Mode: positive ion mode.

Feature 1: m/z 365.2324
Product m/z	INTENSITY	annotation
81.0705	235	C6H9+
95.0860	378	C7H11+
107.0859	343	C8H11+
111.0808	390	C7H11O+
121.1014	333	C9H13+
123.1170	999	C9H15+
135.1169	381	C10H15+
139.1118	474	C9H15O+
145.1012	297	C11H13+
147.1168	472	C11H15+
149.1325	243	C11H17+
159.1169	226	C12H15+
161.0961	319	C11H13O+
187.0754	464	C12H11O2+
189.0910	785	C12H13O2+
191.1067	385	C12H15O2+
215.1794	326	C16H23+
231.1379	325	C15H19O2+
241.1223	263
283.2056	384	C20H27O+
311.2004	763	C21H27O2+
347.2216	299	C21H31O4+
Call: C21H33O5+; most likely C21H32O5 as [M+H]+. No structure assigned. Eluted at 35.1 min.

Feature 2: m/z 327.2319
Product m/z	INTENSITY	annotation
95.0860	40	C7H11+
137.0598	48	C8H9O2+
173.1326	134	C13H17+
187.1482	226	C14H19+
215.1431	44	C15H19O+
225.1638	73	C17H21+
227.1794	108	C17H23+
235.1480	46
237.1639	58	C18H21+
239.1793	42	C18H23+
253.1588	43	C18H21O+
253.1951	126	C19H25+
257.1534	56	C17H21O2+
267.1746	93	C19H23O+
271.1693	60	C18H23O2+
281.1904	47	C20H25O+
281.2263	71	C21H29+
291.2107	81	C22H27+
298.1882	65
309.1853	85
309.2212	241	C22H29O+
327.2317	999	C22H31O2+ (precursor)
Call: Composition C22H31O2+; not identified further. Eluted at 35.3 min.

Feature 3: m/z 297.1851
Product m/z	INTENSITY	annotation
143.0856	17	C11H11+
155.0854	19	C12H11+
157.1012	65	C12H13+
159.1168	42	C12H15+
167.0338	19
171.1168	19	C13H15+
181.1012	29	C14H13+
195.1168	37	C15H15+
209.1324	62	C16H17+
211.1480	35	C16H19+
223.1481	59	C17H19+
225.1636	30	C17H21+
235.1480	40	C18H19+
237.1636	169	C18H21+
238.1668	18
251.1431	23	C18H19O+
251.1793	103	C19H23+
253.1585	17	C18H21O+
261.1637	17	C20H21+
279.1742	140	C20H23O+
279.2101	21
297.1847	999	C20H25O2+ (precursor)
Call: Composition C20H25O2+; not identified further. Eluted at 35.1 min.

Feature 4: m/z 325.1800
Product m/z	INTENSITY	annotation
181.1012	97	C14H13+
195.1169	62	C15H15+
209.1324	141	C16H17+
221.1324	69	C17H17+
223.1480	63	C17H19+
235.1480	214	C18H19+
237.1636	472	C18H21+
247.1480	140	C19H19+
251.1794	73	C19H23+
253.1586	103	C18H21O+
261.1637	105	C20H21+
263.1429	162	C19H19O+
265.1585	385	C19H21O+
268.0602	88
279.1742	323	C20H23O+
281.1534	79	C19H21O2+
283.1693	73	C19H23O2+
289.1585	66	C21H21O+
297.1847	999	C20H25O2+
298.1880	83
307.1690	468	C21H23O2+
325.1796	866	C21H25O3+ (precursor)
Call: Composition C21H25O3+; not identified further. Eluted at 35.2 min.

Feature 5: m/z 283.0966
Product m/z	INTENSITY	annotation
69.0706	67	C5H9+
91.0547	58	C7H7+
105.0339	104	C7H5O+
107.0495	111	C7H7O+
115.0545	93	C9H7+
121.0286	250	C7H5O2+
131.0492	92	C9H7O+
143.0492	60	C10H7O+
159.0441	139	C10H7O2+
179.0339	374	C9H7O4+
189.0546	68	C11H9O3+
193.1012	97	C15H13+
197.0445	70
203.0855	87	C16H11+
209.0961	922	C15H13O+
209.1324	228
219.0804	399	C16H11O+
221.0960	332	C16H13O+
237.0909	999	C16H13O2+
237.1638	60
247.0753	99	C17H11O2+
265.0858	831	C17H13O3+
Call: Composition C17H15O4+; not identified further. Eluted at 35.1 min.

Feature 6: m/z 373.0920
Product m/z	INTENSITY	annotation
135.0804	26
151.0754	74	C9H11O2+
271.0598	19
285.0753	21
299.0550	28
309.1846	20
311.2005	17
313.0705	154	C17H13O6+
327.0861	198	C18H15O6+
327.1953	90
341.0654	146	C18H13O7+
345.0967	81	C18H17O7+
354.1335	37
355.0809	799	C19H15O7+
356.0846	52
373.0915	999	C19H17O8+ (precursor)
Call: C19H17O8+; most likely C19H16O8 as [M+H]+. No structure assigned. Eluted at 34.9 min.

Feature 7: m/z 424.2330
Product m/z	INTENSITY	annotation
213.1485	999	C12H21O3+
223.1481	558	C17H19+
233.1325	287	C18H17+
251.1430	695
265.1586	77	C19H21O+
269.1536	205
279.1378	163	C19H19O2+
283.1693	366	C19H23O2+
293.1535	199	C20H21O2+
297.1486	233	C19H21O3+
311.1642	304	C20H23O3+
321.1483	129	C21H21O3+
325.1800	88	C21H25O3+
329.1748	109	C20H25O4+
339.1592	158	C21H23O4+
343.1905	231	C21H27O4+
353.1747	224	C22H25O4+
361.2009	192	C21H29O5+
367.0926	354
368.0958	127
371.1854	506	C22H27O5+
389.1959	261	C22H29O6+
Call: C22H34NO7+; most likely C22H30O7 as [M+NH4]+. No structure assigned. Eluted at 35.3 min.

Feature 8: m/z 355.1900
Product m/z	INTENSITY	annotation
135.0805	598	C9H11O+
147.0805	120	C10H11O+
153.0910	170	C9H13O2+
171.1168	129	C13H15+
173.0962	164	C12H13O+
177.0910	170	C11H13O2+
178.0498	156
187.1118	169	C13H15O+
189.1274	148	C13H17O+
237.1637	130	C18H21+
249.1848	198
291.1742	294	C21H23O+
293.1898	605	C21H25O+
295.1692	129	C20H23O2+
309.1848	589	C21H25O2+
311.2004	999	C21H27O2+
312.0864	209
319.1693	184	C22H23O2+
327.0862	385
327.1952	894	C21H27O3+
337.1797	385	C22H25O3+
355.1902	698	C22H27O4+ (precursor)
Call: Composition C22H27O4+; not identified further. Eluted at 35.0 min.

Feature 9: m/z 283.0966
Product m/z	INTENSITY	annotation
91.0547	54	C7H7+
105.0338	102	C7H5O+
107.0495	140	C7H7O+
115.0545	99	C9H7+
121.0286	306	C7H5O2+
131.0492	74	C9H7O+
143.0491	56	C10H7O+
159.0441	129	C10H7O2+
179.0339	53	C9H7O4+
189.0546	70	C11H9O3+
193.1012	96	C15H13+
203.0855	91	C16H11+
209.0960	985	C15H13O+
209.1323	181
219.0804	399	C16H11O+
221.0960	325	C16H13O+
223.1480	70
237.0909	999	C16H13O2+
238.0948	46
247.0753	103	C17H11O2+
265.0858	855	C17H13O3+
266.0892	46
Call: Composition C17H15O4+; not identified further. Eluted at 34.9 min.

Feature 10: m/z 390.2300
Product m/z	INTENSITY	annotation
107.0859	113	C8H11+
149.0234	138	C8H5O3+
223.1481	127	C17H19+
225.1273	100	C16H17O+
239.1429	157	C17H19O+
249.1637	145	C19H21+
251.1430	188
253.1586	85	C18H21O+
267.1742	536	C19H23O+
277.1586	153	C20H21O+
281.1898	78	C20H25O+
283.1692	65	C19H23O2+
285.1848	190	C19H25O2+
295.1691	999	C20H23O2+
296.1727	62
309.1847	199	C21H25O2+
313.1797	183	C20H25O3+
313.2160	65	C21H29O2+
327.1953	314	C21H27O3+
337.1796	306	C22H25O3+
345.2059	113	C21H29O4+
355.1902	308	C22H27O4+
Call: C22H32NO5+; most likely C22H28O5 as [M+NH4]+. No structure assigned. Eluted at 35.3 min.

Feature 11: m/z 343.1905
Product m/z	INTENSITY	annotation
195.1169	85	C15H15+
209.1326	161	C16H17+
211.1482	111	C16H19+
223.1482	171	C17H19+
235.1483	133	C18H19+
237.1639	237	C18H21+
251.1795	137	C19H23+
253.1588	141	C18H21O+
265.1588	154	C19H21O+
269.1538	98	C18H21O2+
269.1903	88	C19H25O+
279.1745	237	C20H23O+
281.1536	132	C19H21O2+
282.1571	116
283.1695	560	C19H23O2+
297.1851	502	C20H25O2+
307.1693	218	C21H23O2+
315.1956	204	C20H27O3+
325.0708	534
325.1800	428	C21H25O3+
325.2160	107
343.1905	999	C21H27O4+ (precursor)
Call: Composition C21H27O4+; not identified further. Eluted at 34.9 min.
Candidates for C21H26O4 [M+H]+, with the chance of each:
- CC(=O)C12OC1CC1C3CCC4=CC(=O)CCC4(C)C3CC(=O)C12C (0.07)
- CC(=O)C12OC1CC1C3C=CC4CC(=O)C(=O)CC4(C)C3CCC12C (0.03)
- not listed (0.90)

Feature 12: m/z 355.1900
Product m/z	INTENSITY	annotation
135.0805	108	C9H11O+
223.1481	76	C17H19+
239.1430	98	C17H19O+
241.1586	75	C17H21O+
249.1637	235	C19H21+
249.1841	80
267.1743	423	C19H23O+
277.1587	88	C20H21O+
281.1536	95	C19H21O2+
291.1743	126	C21H23O+
293.1898	103	C21H25O+
295.0600	102
295.1691	999	C20H23O2+
296.1749	108
309.1848	258	C21H25O2+
311.2004	177	C21H27O2+
312.0864	458
319.1694	79	C22H23O2+
327.1953	244	C21H27O3+
337.0343	143
337.1796	371	C22H25O3+
355.1899	787	C22H27O4+ (precursor)
Call: Composition C22H27O4+; not identified further. Eluted at 35.2 min.
Candidates, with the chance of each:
- CC(=O)C12CCC(C)=CCC13CCC2C(C)(C=CC=C(C)C(=O)O)OC3=O as [M+H-H2O]+ (0.05)
- CC12CCC(=O)C=C1C=CC1C3CCC4(CCC(=O)O4)C3(C)CC3OC312 as [M+H]+ (0.05)
- not listed (0.90)

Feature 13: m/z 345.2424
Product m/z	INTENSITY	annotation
133.1012	53	C10H13+
137.0597	40
147.1168	41	C11H15+
173.1325	235	C13H17+
179.1066	45	C11H15O2+
187.1481	168	C14H19+
199.1481	50	C15H19+
225.1636	70	C17H21+
227.1793	80	C17H23+
237.1637	43
253.1949	115	C19H25+
255.1742	82	C18H23O+
271.1691	147	C18H23O2+
273.1847	283	C18H25O2+
281.2262	60	C21H29+
291.2104	71	C22H27+
309.1848	62
309.2210	195	C22H29O+
327.1954	54
327.2315	999	C22H31O2+
328.2350	61
345.2420	121	C22H33O3+ (precursor)
Call: Composition C22H33O3+; not identified further. Eluted at 35.3 min.

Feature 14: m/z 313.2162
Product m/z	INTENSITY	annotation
91.0547	523	C7H7+
92.0581	23
149.0233	258
159.1167	18
171.1169	26	C13H15+
173.1326	82	C13H17+
179.0339	46
189.1274	40	C13H17O+
211.1480	22	C16H19+
213.1637	19
223.1481	61	C17H19+
239.1794	28	C18H23+
241.1586	149	C17H21O+
253.1584	22	C18H21O+
255.1743	65	C18H23O+
257.1900	20
267.0650	27
267.2109	19
277.1954	25	C21H25+
295.0598	144
295.2056	102	C21H27O+
313.2160	999	C21H29O2+ (precursor)
Call: Composition C21H29O2+; not identified further. Eluted at 35.0 min.

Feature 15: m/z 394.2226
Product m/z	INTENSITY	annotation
222.0761	102	C11H12NO4+
225.1121	80	C12H17O4+
227.1641	491	C13H23O3+
253.1587	128	C18H21O+
269.1535	148	C18H21O2+
270.1569	92
271.1696	188	C18H23O2+
273.1849	114	C18H25O2+
279.1743	84	C20H23O+
281.1535	342	C19H21O2+
295.1692	178	C20H23O2+
297.1848	145	C20H25O2+
299.1641	122	C19H23O3+
313.1797	345	C20H25O3+
315.1953	999	C20H27O3+
315.2319	113
316.1989	69
323.1641	60	C21H23O3+
331.1902	210	C20H27O4+
333.2058	619	C20H29O4+
341.1746	148	C21H25O4+
359.1853	132	C21H27O5+
Call: C21H32NO6+; most likely C21H28O6 as [M+NH4]+. No structure assigned. Eluted at 35.1 min.

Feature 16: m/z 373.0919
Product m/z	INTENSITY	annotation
135.0805	22
151.0754	62	C9H11O2+
179.0339	53	C9H7O4+
269.0806	17
271.0603	17
285.0755	21
295.0600	168	C17H11O5+
299.0549	24
309.1847	23
313.0704	348	C17H13O6+
314.0744	19
327.0862	199	C18H15O6+
327.1953	99
329.2108	19
341.0654	147	C18H13O7+
345.0967	83	C18H17O7+
354.1334	41
355.0810	823	C19H15O7+
355.1903	21
356.0847	64
373.0916	999	C19H17O8+ (precursor)
Call: C19H17O8+; most likely C19H16O8 as [M+H]+. No structure assigned. Eluted at 35.2 min.

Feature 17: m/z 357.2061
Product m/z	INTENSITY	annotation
159.1169	392	C12H15+
171.1170	148	C13H15+
173.1326	257	C13H17+
203.1067	220	C13H15O2+
209.1325	173	C16H17+
211.1482	181	C16H19+
237.1638	161	C18H21+
239.1794	205	C18H23+
249.1849	178	C16H25O2+
265.1950	194	C20H25+
275.1794	195	C21H23+
277.1951	161	C21H25+
283.1693	165	C19H23O2+
293.1900	452	C21H25O+
295.2058	237	C21H27O+
311.2006	999	C21H27O2+
313.2161	671	C21H29O2+
321.1849	177	C22H25O2+
339.0505	245
339.0860	246
339.1955	532	C22H27O3+
357.2060	350	C22H29O4+ (precursor)
Call: Composition C22H29O4+; not identified further. Eluted at 35.1 min.

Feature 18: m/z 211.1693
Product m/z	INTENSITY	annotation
81.0705	25
95.0860	46	C7H11+
105.0703	42	C8H9+
107.0859	21
109.1016	24
119.0858	159
121.1015	41	C9H13+
123.1171	22
133.1013	256	C10H13+
135.1169	192	C10H15+
149.0598	21
175.1482	999	C13H19+
176.1515	51
193.1588	276	C13H21O+
211.1693	88	C13H23O2+ (precursor)
Call: C13H23O2+; most likely C13H22O2 as [M+H]+. No structure assigned. Eluted at 35.1 min.

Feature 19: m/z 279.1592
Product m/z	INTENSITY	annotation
57.0707	103	C4H9+
149.0233	999	C8H5O3+
150.0266	28
157.0496	30
158.0529	37
167.0339	30
171.1168	21
195.1168	85	C15H15+
209.1324	38
235.1481	28
251.1793	120
261.1637	45
Call: C16H23O4+; most likely C16H22O4 as [M+H]+. No structure assigned. Eluted at 35.2 min.
Candidates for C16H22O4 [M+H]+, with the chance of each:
- Dibutyl phthalate, CCCCOC(=O)c1ccccc1C(=O)OCCCC (0.30)
- Diisobutyl phthalate, CC(C)COC(=O)c1ccccc1C(=O)OCC(C)C (0.11)
- not listed (0.59)

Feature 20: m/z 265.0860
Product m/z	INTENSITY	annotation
105.0338	104	C7H5O+
115.0545	165	C9H7+
121.0287	158	C7H5O2+
131.0493	142	C9H7O+
143.0492	56	C10H7O+
159.0441	141	C10H7O2+
177.0911	109
179.0339	75
181.1012	52	C14H13+
191.0856	164	C15H11+
193.1012	92	C15H13+
203.0855	97	C16H11+
209.0961	999	C15H13O+
219.0804	609	C16H11O+
221.0960	240	C16H13O+
228.2322	54
237.0909	659	C16H13O2+
237.1636	56
238.0850	79
247.0755	110	C17H11O2+
247.0963	102
265.0858	441	C17H13O3+ (precursor)
Call: Composition C17H13O3+; not identified further. Eluted at 34.9 min.

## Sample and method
Source: Aspergillus nidulans
Acquired on: Q Exactive
Preparation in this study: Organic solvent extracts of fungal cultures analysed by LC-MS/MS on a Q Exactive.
Sample: genotype: wild type; extract: organic solvent extract; strain: FGSC A4
Study: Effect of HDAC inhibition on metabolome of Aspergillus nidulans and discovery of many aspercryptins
